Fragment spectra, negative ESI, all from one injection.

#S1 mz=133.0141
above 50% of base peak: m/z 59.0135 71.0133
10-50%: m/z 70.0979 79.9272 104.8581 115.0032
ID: Composition C4H5O5-; not identified further. Confidence 1.00. Retention time: 10.1 min. Energy setting: 35.
Peak assignments: 59.0135 = C2H3O2- (loss of C2H2O3); 71.0133 = C3H3O2- (loss of CH2O3); 115.0032 = C4H3O4- (loss of H2O)

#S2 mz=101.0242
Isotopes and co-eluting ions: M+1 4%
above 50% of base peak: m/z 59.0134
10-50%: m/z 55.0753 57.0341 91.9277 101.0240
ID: Composition C4H5O3-; not identified further. Confidence 0.91. Retention time: 10.2 min. Energy setting: 35.
Peak assignments: 57.0341 = C3H5O- (loss of CO2); 59.0134 = C2H3O2- (loss of C2H2O); 101.0240 = C4H5O3- precursor

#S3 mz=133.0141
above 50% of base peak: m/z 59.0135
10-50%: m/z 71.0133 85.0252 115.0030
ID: Composition C4H5O5-; not identified further. Confidence 1.00. Retention time: 10.2 min. Energy setting: 35.
Peak assignments: 59.0135 = C2H3O2- (loss of C2H2O3); 71.0133 = C3H3O2- (loss of CH2O3); 115.0030 = C4H3O4- (loss of H2O)

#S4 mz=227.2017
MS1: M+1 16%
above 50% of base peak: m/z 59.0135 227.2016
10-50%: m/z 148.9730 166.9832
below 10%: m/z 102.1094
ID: Likely formula C14H28O2 ([M-H]-, ion C14H27O2-). Confidence 0.94. Retention time: 10.3 min. Energy setting: 35.
Peak assignments: 59.0135 = C2H3O2- (loss of C12H24); 227.2016 = C14H27O2- precursor
Chance of each structure for C14H28O2 [M-H]-: Dodecyl acetate, CCCCCCCCCCCCOC(C)=O (11%); Myristic acid, CCCCCCCCCCCCCC(=O)O (10%); something else (79%)

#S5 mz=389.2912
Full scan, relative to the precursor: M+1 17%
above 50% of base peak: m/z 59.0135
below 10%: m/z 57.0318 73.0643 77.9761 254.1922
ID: Composition C21H41O6-; not identified further. Confidence 0.94. Retention time: 10.3 min. Energy setting: 35.
Peak assignments: 59.0135 = C2H3O2-
Chance of each structure: 12,19,20,21-tetrahydroxyhenicosanoic acid, O=C(O)CCCCCCCCCCC(O)CCCCCCC(O)C(O)CO as [M-H]- (5%); 10-(2,3-dihydroxypropoxy)-9-hydroxyoctadecanoic acid, CCCCCCCCC(OCC(O)CO)C(O)CCCCCCCC(=O)O as [M-H]- (4%); Solutol HS 15, CCCCCCC(O)CCCCCCCCCCC(=O)OCCO as [M+HCOO]- (4%); something else (87%)

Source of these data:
Species: Vibrio cholerae
Acquired on: Thermo Fusion Orbitrap
Material: bacterial cells
Strain: N16961 background
Method: hilic neg
This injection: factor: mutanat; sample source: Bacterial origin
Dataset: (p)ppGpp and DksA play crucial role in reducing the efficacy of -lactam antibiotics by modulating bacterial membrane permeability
